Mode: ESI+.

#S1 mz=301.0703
STRONG [over 30%] at m/z 135.0438 [C8H7O2+ loss of C8H6O4] / 139.0752 / 163.0387 [C9H7O3+ loss of C7H6O3].
MEDIUM [5 to 30%] at m/z 137.0598 [C8H9O2+ loss of C8H4O4] / 149.0595 [C9H9O2+ loss of C7H4O4] / 201.0545 [C12H9O3+ loss of C4H4O3] / 213.0537 [C13H9O3+ loss of C3H4O3] / 213.0904 [C14H13O2+ loss of C2O4] / 219.0657 [C12H11O4+ loss of C4H2O2] / 241.0506 / 245.0810 [C14H13O4+ loss of C2O2] / 273.0755 [C15H13O5+ loss of CO] / 301.0705 [C16H13O6+ (precursor)].
WEAK [up to 5%] at m/z 119.0487 / 151.0384 / 181.0642 / 195.0797 / 227.0707 / 231.0648 / 241.0830 / 269.0460 / 286.0466.
What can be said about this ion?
Composition C16H13O6+; not identified further. It comes off at 8.9 min.

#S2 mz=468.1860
STRONG [over 30%] at m/z 123.0438 [C7H7O2+] / 153.0543 [C8H9O3+].
MEDIUM [5 to 30%] at m/z 85.0284 [C4H5O2+] / 147.0437 [C9H7O2+] / 179.0698 [C10H11O3+] / 289.1074 [C16H17O5+ loss of C6H13NO5].
WEAK [up to 5%] at m/z 97.0282 / 124.0472 / 137.0596 / 140.0339 / 149.0596 / 167.0338 / 167.0705 / 189.0545 / 231.0647 / 329.0643.
What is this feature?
C22H30NO10+; most likely C22H26O10 as [M+NH4]+. No structure assigned. It comes off at 8.8 min.

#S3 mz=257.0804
STRONG [over 30%] at m/z 229.0493 [C13H9O4+ loss of C2H4] / 257.0802 [C15H13O4+ (precursor)].
MEDIUM [5 to 30%] at m/z 109.1010 / 147.0438 [C9H7O2+ loss of C6H6O2] / 230.0526 / 239.0705 [C15H11O3+ loss of H2O].
WEAK [up to 5%] at m/z 81.0697 / 123.0440 / 123.1166 / 137.0599 / 203.1793.
Annotation?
Composition C15H13O4+; not identified further. It comes off at 8.9 min.

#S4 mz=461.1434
STRONG [over 30%] at m/z 107.0490 [C7H7O+] / 311.0913 [C18H15O5+ loss of C5H10O5] / 341.1008 [C19H17O6+ loss of C4H8O4] / 365.1018 [C21H17O6+ loss of C2H8O4].
MEDIUM [5 to 30%] at m/z 108.0442 / 177.0541 [C10H9O3+] / 201.0551 [C12H9O3+] / 205.0489 [C11H9O4+] / 217.0502 [C12H9O4+] / 235.0605 [C12H11O5+] / 273.0756 [C15H13O5+ loss of C8H12O5] / 299.0909 [C17H15O5+ loss of C6H10O5] / 319.0815 [C16H15O7+ loss of C7H10O3] / 323.0901 [C19H15O5+ loss of C4H10O5] / 342.1050 / 379.1188 [C22H19O6+ loss of CH6O4] / 395.1132 [C22H19O7+ loss of CH6O3] / 407.1128 [C23H19O7+ loss of 3 H2O] / 425.1238 [C23H21O8+ loss of 2 H2O] / 443.1341 [C23H23O9+ loss of H2O].
WEAK [up to 5%] at m/z 259.0605 [C14H11O5+] / 312.0959.
Identity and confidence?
C23H25O10+; most likely C23H24O10 as [M+H]+. No structure assigned. It comes off at 8.9 min.

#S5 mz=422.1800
STRONG [over 30%] at m/z 137.0596 [C8H9O2+] / 286.1194 [C17H18O4+•].
MEDIUM [5 to 30%] at m/z 91.0539 [C7H7+] / 103.0542 [C8H7+] / 131.0488 [C9H7O+] / 138.0627 / 151.0748 [C9H11O2+] / 167.0702 [C9H11O3+] / 237.0903 / 247.0756 / 255.1017 [C16H15O3+ loss of C5H13NO5] / 265.0853 / 287.1238 / 315.1215 [C18H19O5+ loss of C3H9NO3].
WEAK [up to 5%] at m/z 147.0441 / 151.0386 / 177.0543 / 179.0343 / 238.0938 / 279.0998 / 283.0959 / 339.1210.
Which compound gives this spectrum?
C21H28NO8+; most likely C21H24O8 as [M+NH4]+. No structure assigned. It comes off at 9.0 min.

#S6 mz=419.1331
STRONG [over 30%] at m/z 107.0490 [C7H7O+].
MEDIUM [5 to 30%] at m/z 108.0445 / 123.0442 [C7H7O2+] / 147.0439 [C9H7O2+] / 149.0233 [C8H5O3+] / 203.0341 [C11H7O4+] / 217.0499 [C12H9O4+] / 241.0865 [C15H13O3+ loss of C6H10O6] / 269.0807 [C16H13O4+ loss of C5H10O5] / 295.0956 [C18H15O4+ loss of C3H8O5] / 299.0924 [C17H15O5+ loss of C4H8O4] / 335.0916 [C20H15O5+ loss of CH8O4].
WEAK [up to 5%] at m/z 85.0282 [C4H5O2+] / 119.0490 / 137.0593 / 151.0388 / 247.0590 / 251.0690 [C16H11O3+ loss of C5H12O6] / 253.0849 [C16H13O3+ loss of C5H10O6] / 259.0603 [C14H11O5+ loss of C7H12O4] / 319.0955 / 323.0903 [C19H15O5+ loss of C2H8O4].
Identity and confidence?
Composition C21H23O9+; not identified further. It comes off at 8.8 min.

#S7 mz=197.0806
STRONG [over 30%] at m/z 93.0698 [C7H9+ loss of C3H4O4] / 121.1010 / 155.0701 [C8H11O3+ loss of C2H2O] / 179.0700 [C10H11O3+ loss of H2O] / 197.0806 [C10H13O4+ (precursor)].
MEDIUM [5 to 30%] at m/z 79.0541 [C6H7+ loss of C4H6O4] / 81.0698 [C6H9+ loss of C4H4O4] / 83.0491 [C5H7O+ loss of C5H6O3] / 91.0542 [C7H7+ loss of C3H6O4] / 95.0854 [C7H11+ loss of C3H2O4] / 105.0699 [C8H9+ loss of C2H4O4] / 109.1011 [C8H13+ loss of C2O4] / 113.9634 / 119.0490 [C8H7O+ loss of C2H6O3] / 119.0855 [C9H11+ loss of CH2O4] / 137.0597 [C8H9O2+ loss of C2H4O2] / 140.0466 [C7H8O3+•] / 147.0439 [C9H7O2+ loss of CH6O2] / 151.0386 [C8H7O3+ loss of C2H6O] / 151.0750 [C9H11O2+ loss of CH2O2] / 161.1324 / 182.0570 [C9H10O4+•].
Annotation?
C10H13O4+; most likely C10H12O4 as [M+H]+. No structure assigned. It comes off at 8.9 min.
Possible structures for C10H12O4 [M+H]+ (probability): Xanthoxylin, COc1cc(O)c(C(C)=O)c(OC)c1, p=0.27; 1-(4-hydroxy-2,5-dimethoxyphenyl)ethanone, COc1cc(C(C)=O)c(OC)cc1O, p=0.05; other, p=0.68

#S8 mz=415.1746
STRONG [over 30%] at m/z 137.0596 [C8H9O2+] / 243.1009 [C15H15O3+ loss of C8H12O4] / 273.1118 [C16H17O4+ loss of C7H10O3].
MEDIUM [5 to 30%] at m/z 151.0748 [C9H11O2+] / 161.0598 [C10H9O2+] / 175.0749 [C11H11O2+] / 191.0705 [C11H11O3+] / 199.0750 [C13H11O2+] / 213.0904 [C14H13O2+] / 215.1066 [C14H15O2+] / 225.0903 [C15H13O2+ loss of C8H14O5] / 255.1005 [C16H15O3+ loss of C7H12O4] / 274.1156 / 307.0974 / 308.1031 / 351.1213 [C21H19O5+ loss of C2H8O2] / 354.1442 [C21H22O5+•] / 397.1636 [C23H25O6+ loss of H2O].
WEAK [up to 5%] at m/z 201.0906 / 245.1167 / 291.1024 / 321.1125.
What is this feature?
Composition C23H27O7+; not identified further. It comes off at 9.0 min.

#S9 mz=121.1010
STRONG [over 30%] at m/z 93.0698 [C7H9+ loss of C2H4] / 121.1010 [C9H13+ (precursor)].
MEDIUM [5 to 30%] at m/z 79.0542 [C6H7+ loss of C3H6] / 91.0541 [C7H7+ loss of C2H6] / 105.0701 [C8H9+ loss of CH4].
WEAK [up to 5%] at m/z 55.0544 / 77.0383 / 92.0571 / 94.0732 / 95.0490 / 101.0545 / 109.0523 / 119.0853.
Identity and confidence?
Composition C9H13+; not identified further. May be an in-source fragment of S7. It comes off at 8.9 min.

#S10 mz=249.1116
STRONG [over 30%] at m/z 161.0959 [C11H13O+ loss of C3H4O3] / 249.1119 [C14H17O4+ (precursor)].
MEDIUM [5 to 30%] at m/z 118.0774 [C9H10+•] / 131.0854 [C10H11+ loss of C4H6O4] / 133.0643 [C9H9O+ loss of C5H8O3] / 150.0675 / 159.0804 [C11H11O+ loss of C3H6O3] / 160.1249 / 162.0993 / 187.0753 [C12H11O2+ loss of C2H6O2] / 189.0913 [C12H13O2+ loss of C2H4O2] / 204.0785 / 231.1017 [C14H15O3+ loss of H2O].
WEAK [up to 5%] at m/z 79.0541 / 171.0807 / 176.1201 / 181.0494 / 216.0787 / 221.1172.
Which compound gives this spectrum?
Composition C14H17O4+; not identified further. Possibly formed in the source. It comes off at 8.8 min.

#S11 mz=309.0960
STRONG [over 30%] at m/z 235.0959 [C13H15O4+ loss of C2H2O3].
MEDIUM [5 to 30%] at m/z 59.0492 [C3H7O+] / 97.0281 [C5H5O2+] / 151.0752 [C9H11O2+ loss of C6H6O5] / 175.0756 [C11H11O2+ loss of C4H6O5] / 177.0544 [C10H9O3+ loss of C5H8O4] / 193.0868 / 203.0704 [C12H11O3+ loss of C3H6O4] / 236.0996 / 245.0812 [C14H13O4+ loss of CH2O2 + H2O] / 255.1003.
WEAK [up to 5%] at m/z 124.0774 / 131.8770 / 137.0594 [C8H9O2+ loss of C7H8O5] / 220.0721 / 227.0696 [C14H11O3+ loss of CH6O4] / 260.0700.
What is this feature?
Tentative composition C15H17O7+. It comes off at 8.9 min.

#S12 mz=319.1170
STRONG [over 30%] at m/z 149.0595 [C9H9O2+ loss of C8H10O4] / 151.0387 [C8H7O3+ loss of C9H12O3] / 177.0543 [C10H9O3+ loss of C7H10O3].
MEDIUM [5 to 30%] at m/z 137.0594 [C8H9O2+ loss of C9H10O4] / 178.0576 / 213.0907 [C14H13O2+ loss of C3H6O4] / 241.0845 [C15H13O3+ loss of C2H6O3] / 273.1116 [C16H17O4+ loss of CH2O2].
WEAK [up to 5%] at m/z 123.0438 / 133.0281 [C8H5O2+ loss of C9H14O4] / 135.0436 / 147.0444 / 151.0748 / 152.0419 / 153.0541 [C8H9O3+ loss of C9H10O3] / 163.0384 / 181.0647 / 209.0599 / 245.0808 / 269.0806 / 273.0750 / 286.0429.
What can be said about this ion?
C17H19O6+; most likely C17H18O6 as [M+H]+. No structure assigned. It comes off at 9.0 min.
Possible structures for C17H18O6 [M+H]+ (probability): COc1cc(C(=O)C(CO)c2ccc(O)c(OC)c2)ccc1O, p=0.41; Erone, COc1cc(C(=O)C(CO)Oc2ccccc2OC)ccc1O, p=0.18; COc1ccc(C(=O)C(O)Cc2ccc(O)c(OC)c2)c(O)c1, p=0.07; COc1ccc(O)c(C(=O)C(CO)c2ccc(OC)c(O)c2)c1, p=0.04; other, p=0.30

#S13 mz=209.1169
STRONG [over 30%] at m/z 84.9596 / 167.0699 [C9H11O3+ loss of C3H6] / 177.0905 [C11H13O2+ loss of CH4O].
MEDIUM [5 to 30%] at m/z 59.0491 [C3H7O+ loss of C9H10O2] / 107.0490 [C7H7O+ loss of C5H10O2] / 121.0647 [C8H9O+ loss of C4H8O2] / 125.9860 / 145.0647 [C10H9O+ loss of C2H8O2] / 149.0594 [C9H9O2+ loss of C3H8O] / 149.0959 [C10H13O+ loss of C2H4O2] / 177.0538.
WEAK [up to 5%] at m/z 93.0328 / 93.0696 / 117.0697 / 125.0593 [C7H9O2+ loss of C5H8O] / 131.0849 / 137.0596 / 140.0471 / 153.0541 / 168.0745 / 181.0861 / 209.1160 [C12H17O3+ (precursor)].
Identity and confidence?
Composition C12H17O3+; not identified further. Likely class: Phenols. It comes off at 8.8 min.

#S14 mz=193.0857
STRONG [over 30%] at m/z 133.0282 [C8H5O2+ loss of C3H8O] / 153.0543 [C8H9O3+ loss of C3H4] / 165.0546 [C9H9O3+ loss of C2H4] / 193.0856 [C11H13O3+ (precursor)].
MEDIUM [5 to 30%] at m/z 59.0492 [C3H7O+ loss of C8H6O2] / 105.0698 [C8H9+ loss of C3H4O3] / 107.9595 / 133.0644 [C9H9O+ loss of C2H4O2] / 137.0595 [C8H9O2+ loss of C3H4O] / 151.9489 / 161.0595 [C10H9O2+ loss of CH4O] / 165.0904 [C10H13O2+ loss of CO].
WEAK [up to 5%] at m/z 91.0541 / 123.0431 [C7H7O2+ loss of C4H6O] / 135.0425 / 135.0799.
Identity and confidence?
Composition C11H13O3+; not identified further. It comes off at 9.0 min.

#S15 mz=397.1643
STRONG [over 30%] at m/z 137.0595 [C8H9O2+].
MEDIUM [5 to 30%] at m/z 97.0285 [C5H5O2+] / 138.0631 / 151.0751 [C9H11O2+] / 161.0590 [C10H9O2+] / 213.0908 [C14H13O2+ loss of C9H12O4] / 243.1013 [C15H15O3+ loss of C8H10O3] / 273.1109 [C16H17O4+ loss of C7H8O2] / 354.1454.
WEAK [up to 5%] at m/z 119.0497 / 151.0405 / 189.0911 / 201.0910 / 203.0704 [C12H11O3+ loss of C11H14O3] / 215.1079 / 217.0856 / 235.8180 / 255.1005 / 256.9744 / 307.0962 [C19H15O4+ loss of C4H10O2] / 317.1176 / 339.1195.
Annotation?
Composition C23H25O6+; not identified further. It comes off at 9.0 min.

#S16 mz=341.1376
STRONG [over 30%] at m/z 137.0595 [C8H9O2+] / 161.0593 [C10H9O2+ loss of C10H12O3] / 187.0751 [C12H11O2+ loss of C8H10O3] / 217.0854 [C13H13O3+ loss of C7H8O2].
MEDIUM [5 to 30%] at m/z 105.0697 [C8H9+] / 107.0491 [C7H7O+] / 133.0644 [C9H9O+] / 151.0749 [C9H11O2+ loss of C11H10O3] / 175.0749 [C11H11O2+ loss of C9H10O3] / 189.0911 [C12H13O2+ loss of C8H8O3] / 219.0809 [C16H11O+ loss of C4H10O4] / 251.1061 [C17H15O2+ loss of C3H6O3] / 279.1010 [C18H15O3+ loss of C2H6O2] / 291.1005 [C19H15O3+ loss of CH6O2] / 296.1044 [C18H16O4+•] / 297.1114 [C18H17O4+ loss of C2H4O] / 309.1107 [C19H17O4+ loss of CH4O] / 311.1269 [C19H19O4+ loss of CH2O] / 323.1269 [C20H19O4+ loss of H2O].
WEAK [up to 5%] at m/z 149.0607 / 188.0779 / 263.1070 [C18H15O2+ loss of C2H6O3].
Which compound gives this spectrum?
Composition C20H21O5+; not identified further. It comes off at 8.8 min.

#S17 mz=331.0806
STRONG [over 30%] at m/z 223.0596 [C11H11O5+ loss of C6H4O2] / 331.0801 [C17H15O7+ (precursor)].
MEDIUM [5 to 30%] at m/z 91.0540 [C7H7+] / 137.0594 [C8H9O2+ loss of C9H6O5] / 149.0230 [C8H5O3+ loss of C9H10O4] / 153.0543 [C8H9O3+ loss of C9H6O4] / 154.0622 [C8H10O3+•] / 181.0493 [C9H9O4+ loss of C8H6O3] / 224.0634 / 271.0593 [C15H11O5+ loss of C2H4O2] / 298.0462 [C16H10O6+•] / 299.0539 [C16H11O6+ loss of CH4O] / 316.0567 [C16H12O7+•].
WEAK [up to 5%] at m/z 98.9837 / 149.0596 [C9H9O2+ loss of C8H6O5] / 164.0465 / 177.0176 [C9H5O4+ loss of C8H10O3] / 242.0573 / 243.0642 [C14H11O4+ loss of C3H4O3] / 253.0853 / 270.0508 / 271.0945.
Identity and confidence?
Composition C17H15O7+; not identified further. It comes off at 8.9 min.

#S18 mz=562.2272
STRONG [over 30%] at m/z 137.0594 [C8H9O2+] / 149.0595 [C9H9O2+] / 153.0543 [C8H9O3+] / 161.0591 [C10H9O2+] / 177.0544 [C10H9O3+] / 310.1185 [C19H18O4+•].
MEDIUM [5 to 30%] at m/z 125.0596 [C7H9O2+] / 133.0646 [C9H9O+] / 151.0385 [C8H7O3+] / 167.0700 [C9H11O3+] / 195.0648 [C10H11O4+] / 203.0698 [C12H11O3+] / 225.0760 [C11H13O5+] / 285.1123 [C17H17O4+] / 297.1129 [C18H17O4+] / 298.1183 [C18H18O4+•] / 299.0904 [C17H15O5+] / 301.1058 [C17H17O5+] / 311.0912 [C18H15O5+] / 322.1192 [C20H18O4+•] / 328.1295 [C19H20O5+•] / 340.1286 [C20H20O5+•].
Which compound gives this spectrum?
C28H36NO11+; most likely C28H32O11 as [M+NH4]+. No structure assigned. It comes off at 8.9 min.

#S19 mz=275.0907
STRONG [over 30%] at m/z 123.0438 [C7H7O2+ loss of C8H8O3] / 153.0543 [C8H9O3+ loss of C7H6O2] / 247.0958 [C14H15O4+ loss of CO].
MEDIUM [5 to 30%] at m/z 81.0696 [C6H9+ loss of C9H6O5] / 95.0853 [C7H11+ loss of C8H4O5] / 109.1011 / 145.0644 [C10H9O+ loss of C5H6O4] / 147.1165 / 173.0589 [C11H9O2+ loss of C4H6O3] / 203.1799 / 205.0853 [C12H13O3+ loss of C3H2O2] / 239.0702 [C15H11O3+ loss of 2 H2O] / 275.0916 [C15H15O5+ (precursor)].
WEAK [up to 5%] at m/z 207.1485.
Identity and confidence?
Composition C15H15O5+; not identified further. It comes off at 8.9 min.

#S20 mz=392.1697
STRONG [over 30%] at m/z 137.0594 [C8H9O2+] / 149.0232 [C8H5O3+] / 256.1086 [C16H16O3+•] / 277.0852 [C18H13O3+ loss of C2H13NO4] / 285.1113 [C17H17O4+ loss of C3H9NO3] / 309.1111 [C19H17O4+ loss of CH9NO3].
MEDIUM [5 to 30%] at m/z 121.0647 [C8H9O+] / 138.0630 / 175.0748 [C11H11O2+] / 191.0700 [C11H11O3+] / 249.0908 [C17H13O2+ loss of C3H13NO5] / 255.1008 [C16H15O3+ loss of C4H11NO4] / 257.1118 / 270.0880 [C16H14O4+•] / 278.0919 [C18H14O3+•] / 281.1163 [C18H17O3+ loss of C2H9NO4] / 294.0880 [C18H14O4+•] / 310.1148.
WEAK [up to 5%] at m/z 150.0267 / 167.0704 [C9H11O3+] / 253.0864 / 286.1165.
What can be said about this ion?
C20H26NO7+; most likely C20H22O7 as [M+NH4]+. No structure assigned. It comes off at 9.0 min.

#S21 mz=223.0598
STRONG [over 30%] at m/z 149.0231 [C8H5O3+ loss of C3H6O2].
MEDIUM [5 to 30%] at m/z 113.9635 / 141.9583 / 163.0389 [C9H7O3+ loss of C2H4O2] / 177.0543 [C10H9O3+ loss of CH2O2] / 223.0599 [C11H11O5+ (precursor)].
WEAK [up to 5%] at m/z 97.9686 / 137.9641 / 150.0264 / 195.0650.
Annotation?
Composition C11H11O5+; not identified further. It comes off at 8.9 min.

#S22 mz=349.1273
STRONG [over 30%] at m/z 149.0592 [C9H9O2+] / 151.0388 [C8H7O3+ loss of C10H14O4] / 167.0336 [C8H7O4+ loss of C10H14O3] / 177.0543 [C10H9O3+ loss of C8H12O4] / 181.0494 [C9H9O4+ loss of C9H12O3] / 207.0651 [C11H11O4+ loss of C7H10O3].
MEDIUM [5 to 30%] at m/z 111.0438 [C6H7O2+] / 123.0441 [C7H7O2+] / 125.0595 [C7H9O2+] / 137.0593 [C8H9O2+] / 139.0384 [C7H7O3+] / 153.0545 [C8H9O3+ loss of C10H12O4] / 167.0701 [C9H11O3+ loss of C9H10O4] / 195.0303 / 211.0758 [C14H11O2+ loss of C4H10O5] / 239.0699 [C15H11O3+ loss of C3H10O4] / 243.1008 [C15H15O3+ loss of C3H6O4] / 255.0655 [C15H11O4+ loss of C3H10O3] / 271.0602 [C15H11O5+ loss of C3H10O2] / 271.0963 [C16H15O4+ loss of C2H6O3] / 275.0922 [C15H15O5+ loss of C3H6O2] / 287.0894.
What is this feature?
Composition C18H21O7+; not identified further. It comes off at 8.9 min.

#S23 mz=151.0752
STRONG [over 30%] at m/z 121.0646 [C8H9O+ loss of CH2O] / 151.0751 [C9H11O2+ (precursor)].
MEDIUM [5 to 30%] at m/z 73.0647 / 91.0541 [C7H7+ loss of C2H4O2] / 139.0752.
WEAK [up to 5%] at m/z 77.0384 / 89.0595 / 95.0489 / 119.0492 / 122.0680 / 123.0804 / 135.1014.
What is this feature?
Composition C9H11O2+; not identified further. It comes off at 8.9 min.

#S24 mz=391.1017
STRONG [over 30%] at m/z 123.0439 [C7H7O2+] / 149.0231 [C8H5O3+] / 195.0649 [C10H11O4+ loss of C9H8O5] / 327.0863 [C18H15O6+ loss of CH2O2 + H2O].
MEDIUM [5 to 30%] at m/z 137.0594 [C8H9O2+] / 151.0389 [C8H7O3+] / 167.0700 [C9H11O3+] / 251.0541 [C12H11O6+ loss of C7H8O3] / 299.0917 [C17H15O5+ loss of C2H4O4].
WEAK [up to 5%] at m/z 123.9778 / 143.0480 / 149.0602 / 153.0544 [C8H9O3+] / 161.0602 / 179.0684 / 223.0596 / 236.0140 / 271.0961 [C16H15O4+ loss of C3H4O5] / 309.1105 / 345.0410.
What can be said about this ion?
Composition C19H19O9+; not identified further. It comes off at 8.8 min.

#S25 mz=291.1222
STRONG [over 30%] at m/z 227.0701 [C14H11O3+ loss of C2H8O2] / 245.0806 [C14H13O4+ loss of C2H6O] / 255.1012 [C16H15O3+ loss of 2 H2O].
MEDIUM [5 to 30%] at m/z 123.0437 [C7H7O2+ loss of C9H12O3] / 124.0471 / 149.0595 [C9H9O2+ loss of C7H10O3] / 195.0798 [C14H11O+ loss of C2H8O4] / 199.0752 [C13H11O2+ loss of C3H8O3] / 213.0547 [C13H9O3+ loss of C3H10O2] / 223.0747 [C15H11O2+ loss of CH8O3] / 227.1053 [C15H15O2+ loss of CH2O2 + H2O] / 240.0776 [C15H12O3+•] / 241.0849 [C15H13O3+ loss of CH6O2] / 242.0924 / 246.0839 / 256.1049 / 273.1114 [C16H17O4+ loss of H2O].
WEAK [up to 5%] at m/z 121.0643 [C8H9O+ loss of C8H10O4] / 153.0545 [C8H9O3+ loss of C8H10O2] / 213.0905 [C14H13O2+ loss of C2H6O3] / 226.0636 / 237.0897 [C16H13O2+ loss of 3 H2O].
Which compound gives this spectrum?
C16H19O5+; most likely C16H18O5 as [M+H]+. No structure assigned. It comes off at 8.9 min.

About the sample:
Organisms in the study include: Aspergillaceae sp., Meruliaceae sp.
Mass spectrometer: Q Exactive Plus
Sample: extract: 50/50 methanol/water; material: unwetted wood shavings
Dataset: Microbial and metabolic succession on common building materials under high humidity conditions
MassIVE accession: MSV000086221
